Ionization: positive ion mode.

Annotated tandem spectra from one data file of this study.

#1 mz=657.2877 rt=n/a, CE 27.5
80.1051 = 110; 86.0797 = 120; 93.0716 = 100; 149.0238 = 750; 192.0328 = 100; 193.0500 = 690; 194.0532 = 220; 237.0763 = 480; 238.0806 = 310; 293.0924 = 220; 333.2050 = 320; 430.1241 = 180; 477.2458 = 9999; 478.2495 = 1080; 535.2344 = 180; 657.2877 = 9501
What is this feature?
No confident match or formula.

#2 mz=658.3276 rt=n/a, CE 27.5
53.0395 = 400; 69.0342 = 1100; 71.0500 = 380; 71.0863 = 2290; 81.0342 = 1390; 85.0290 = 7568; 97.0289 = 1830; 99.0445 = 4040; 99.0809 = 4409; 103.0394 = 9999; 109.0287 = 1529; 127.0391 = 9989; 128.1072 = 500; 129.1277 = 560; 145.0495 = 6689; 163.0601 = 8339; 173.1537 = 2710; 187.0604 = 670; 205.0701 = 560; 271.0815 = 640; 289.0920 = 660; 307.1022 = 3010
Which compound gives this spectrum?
Ion C28H52NO16+, likely [M+NH4]+ of C28H48O16; structure open. Likely class: Saccharolipids. Confidence 0.99.
Peaks:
  53.0395: C4H5+
  69.0342: C4H5O+
  71.0863: C5H11+
  81.0342: C5H5O+
  85.0290: C4H5O2+
  97.0289: C5H5O2+
  99.0445: C5H7O2+
  99.0809: C6H11O+
  103.0394: C4H7O3+
  109.0287: C6H5O2+
  127.0391: C6H7O3+
  129.1277: C8H17O+
  145.0495: C6H9O4+
  163.0601: C6H11O5+
  173.1537: C10H21O2+
  187.0604: C8H11O5+
  271.0815: C12H15O7+
  289.0920: C12H17O8+
  307.1022: C12H19O9+

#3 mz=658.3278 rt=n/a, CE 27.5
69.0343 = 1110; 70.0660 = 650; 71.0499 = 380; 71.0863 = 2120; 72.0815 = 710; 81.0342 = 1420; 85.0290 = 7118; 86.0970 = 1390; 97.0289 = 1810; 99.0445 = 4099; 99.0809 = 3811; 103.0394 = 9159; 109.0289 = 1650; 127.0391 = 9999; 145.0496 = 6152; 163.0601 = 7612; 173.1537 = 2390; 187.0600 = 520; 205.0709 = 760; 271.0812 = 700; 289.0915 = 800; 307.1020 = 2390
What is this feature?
Ion C28H52NO16+, likely [M+NH4]+ of C28H48O16; structure open. Likely class: Saccharolipids. Confidence 0.99.
Peaks:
  69.0343: C4H5O+
  71.0863: C5H11+
  81.0342: C5H5O+
  85.0290: C4H5O2+
  97.0289: C5H5O2+
  99.0445: C5H7O2+
  99.0809: C6H11O+
  103.0394: C4H7O3+
  109.0289: C6H5O2+
  127.0391: C6H7O3+
  145.0496: C6H9O4+
  163.0601: C6H11O5+
  173.1537: C10H21O2+
  187.0600: C8H11O5+
  205.0709: C8H13O6+
  271.0812: C12H15O7+
  289.0915: C12H17O8+

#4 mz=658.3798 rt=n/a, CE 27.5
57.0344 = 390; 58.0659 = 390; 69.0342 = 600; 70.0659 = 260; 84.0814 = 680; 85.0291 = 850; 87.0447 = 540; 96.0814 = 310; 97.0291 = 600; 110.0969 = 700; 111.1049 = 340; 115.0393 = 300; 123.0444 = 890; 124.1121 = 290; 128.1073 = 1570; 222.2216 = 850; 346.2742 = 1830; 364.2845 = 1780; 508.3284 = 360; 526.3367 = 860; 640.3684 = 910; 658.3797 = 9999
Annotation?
Formula only (level 4): ion C33H56NO12+; adduct uncertain.
Peaks:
  57.0344: C3H5O+
  58.0659: C3H8N+
  69.0342: C4H5O+
  70.0659: C4H8N+
  84.0814: C5H10N+
  85.0291: C4H5O2+
  87.0447: C4H7O2+
  96.0814: C6H10N+
  97.0291: C5H5O2+
  110.0969: C7H12N+
  115.0393: C5H7O3+
  123.0444: C7H7O2+
  124.1121: C8H14N+
  128.1073: C7H14NO+
  222.2216: C15H28N+
  346.2742: C22H36NO2+
  364.2845: C22H38NO3+
  508.3284: C28H46NO7+ (C5H10O5 lost)
  658.3797: C33H56NO12+ precursor

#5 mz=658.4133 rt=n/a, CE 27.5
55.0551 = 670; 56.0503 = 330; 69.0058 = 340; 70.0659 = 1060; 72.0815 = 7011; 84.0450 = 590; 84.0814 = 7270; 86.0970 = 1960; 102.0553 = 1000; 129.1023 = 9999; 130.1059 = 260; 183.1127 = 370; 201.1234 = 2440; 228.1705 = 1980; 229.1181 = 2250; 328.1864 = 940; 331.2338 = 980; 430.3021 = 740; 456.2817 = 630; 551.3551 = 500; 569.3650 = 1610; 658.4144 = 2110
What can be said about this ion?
Ion C30H56N7O9+, likely [M+H]+ of C30H55N7O9; structure open. Likely class: Carboxylic acids and derivatives. Confidence 0.99.
Peaks:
  55.0551: C4H7+
  70.0659: C4H8N+
  72.0815: C4H10N+
  84.0450: C4H6NO+
  84.0814: C5H10N+
  86.0970: C5H12N+
  102.0553: C4H8NO2+
  129.1023: C6H13N2O+
  201.1234: C9H17N2O3+
  228.1705: C11H22N3O2+
  229.1181: C10H17N2O4+
  331.2338: C15H31N4O4+
  430.3021: C20H40N5O5+
  456.2817: C21H38N5O6+
  551.3551: C27H47N6O6+ (C3H9NO3 lost)
  658.4144: C30H56N7O9+ precursor

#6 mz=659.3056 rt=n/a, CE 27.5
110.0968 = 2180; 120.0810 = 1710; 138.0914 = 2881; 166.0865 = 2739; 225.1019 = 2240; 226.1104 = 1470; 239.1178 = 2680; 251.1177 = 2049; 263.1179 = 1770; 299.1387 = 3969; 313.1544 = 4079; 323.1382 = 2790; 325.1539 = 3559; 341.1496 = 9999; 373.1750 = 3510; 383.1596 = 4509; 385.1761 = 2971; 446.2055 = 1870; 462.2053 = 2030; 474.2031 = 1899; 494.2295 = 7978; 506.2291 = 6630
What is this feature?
The ion is C36H43N4O8+. Likely class: Tetrapyrroles and derivatives. Confidence 0.98.
Peaks:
  110.0968: C7H12N+
  120.0810: C8H10N+
  138.0914: C8H12NO+
  166.0865: C9H12NO2+
  225.1019: C14H13N2O+
  226.1104: C14H14N2O+•
  239.1178: C15H15N2O+
  251.1177: C16H15N2O+
  263.1179: C17H15N2O+
  299.1387: C17H19N2O3+
  313.1544: C18H21N2O3+
  341.1496: C19H21N2O4+
  373.1750: C17H27NO8+•
  385.1761: C21H25N2O5+
  446.2055: C23H30N2O7+•
  474.2031: C27H28N3O5+ (C9H15NO3 lost)
  494.2295: C27H32N3O6+ (C9H11NO2 lost)
  506.2291: C28H32N3O6+ (C8H11NO2 lost)

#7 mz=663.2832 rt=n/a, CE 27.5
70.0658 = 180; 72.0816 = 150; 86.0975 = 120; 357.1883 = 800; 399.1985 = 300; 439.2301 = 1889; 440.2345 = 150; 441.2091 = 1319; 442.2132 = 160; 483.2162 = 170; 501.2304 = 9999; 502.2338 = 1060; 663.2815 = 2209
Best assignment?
Not annotated.

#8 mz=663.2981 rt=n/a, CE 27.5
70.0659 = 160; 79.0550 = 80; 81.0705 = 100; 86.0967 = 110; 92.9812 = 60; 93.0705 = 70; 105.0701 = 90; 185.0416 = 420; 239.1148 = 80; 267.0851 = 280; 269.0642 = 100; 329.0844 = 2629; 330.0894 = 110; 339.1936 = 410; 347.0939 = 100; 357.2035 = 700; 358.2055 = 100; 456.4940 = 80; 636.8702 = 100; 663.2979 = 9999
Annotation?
Ion C32H48NaO13+, likely [M+Na]+ of C32H48O13; structure open. Confidence 0.98.
Peaks:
  185.0416: C6H10NaO5+
  267.0851: C11H16NaO6+
  329.0844: C12H18NaO9+
  339.1936: C20H28NaO3+
  357.2035: C20H30NaO4+
  663.2979: C32H48NaO13+ precursor

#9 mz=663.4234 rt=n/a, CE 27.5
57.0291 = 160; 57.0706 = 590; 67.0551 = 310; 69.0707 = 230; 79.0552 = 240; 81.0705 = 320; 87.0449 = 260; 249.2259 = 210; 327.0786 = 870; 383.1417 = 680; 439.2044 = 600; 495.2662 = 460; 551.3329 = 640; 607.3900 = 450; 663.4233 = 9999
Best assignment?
Unassigned.

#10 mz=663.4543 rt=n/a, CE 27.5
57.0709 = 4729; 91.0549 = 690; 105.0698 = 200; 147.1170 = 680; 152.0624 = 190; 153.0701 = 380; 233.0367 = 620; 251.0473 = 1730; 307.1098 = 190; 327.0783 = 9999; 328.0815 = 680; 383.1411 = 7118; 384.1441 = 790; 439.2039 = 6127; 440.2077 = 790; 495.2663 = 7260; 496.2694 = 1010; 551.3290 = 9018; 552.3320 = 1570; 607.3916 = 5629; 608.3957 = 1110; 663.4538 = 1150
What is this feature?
[M+H]+ of C42H63O4P. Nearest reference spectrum Tris(2,4-di-tert-butylphenyl)phosphate, CC(C)(C)c1ccc(OP(=O)(Oc2ccc(C(C)(C)C)cc2C(C)(C)C)Oc2ccc(C(C)(C)C)cc2C(C)(C)C)c(C(C)(C)C)c1; the fit is partial, so an isomer is as likely. (Organic phosphoric acids and derivatives).
Peaks:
  327.0783: C18H16O4P+
  383.1411: C22H24O4P+
  439.2039: C26H32O4P+
  495.2663: C30H40O4P+ (C12H24 lost)
  551.3290: C34H48O4P+ (C8H16 lost)
  607.3916: C38H56O4P+ (C4H8 lost)
  663.4538: C42H64O4P+ precursor

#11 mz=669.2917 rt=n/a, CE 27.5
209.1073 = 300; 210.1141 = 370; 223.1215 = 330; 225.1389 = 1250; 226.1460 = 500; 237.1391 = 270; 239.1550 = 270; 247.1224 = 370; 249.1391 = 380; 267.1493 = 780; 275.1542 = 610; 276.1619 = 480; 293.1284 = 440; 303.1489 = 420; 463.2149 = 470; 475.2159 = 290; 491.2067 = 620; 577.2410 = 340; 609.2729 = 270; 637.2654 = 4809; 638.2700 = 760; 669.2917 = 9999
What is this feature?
No annotation.

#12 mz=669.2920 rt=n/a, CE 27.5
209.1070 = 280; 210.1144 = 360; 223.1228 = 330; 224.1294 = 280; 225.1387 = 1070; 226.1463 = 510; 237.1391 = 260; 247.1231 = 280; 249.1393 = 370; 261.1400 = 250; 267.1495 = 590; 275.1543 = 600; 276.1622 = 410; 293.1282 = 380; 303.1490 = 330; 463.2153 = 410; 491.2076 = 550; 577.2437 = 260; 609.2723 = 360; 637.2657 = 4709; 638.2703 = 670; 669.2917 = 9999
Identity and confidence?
No annotation.
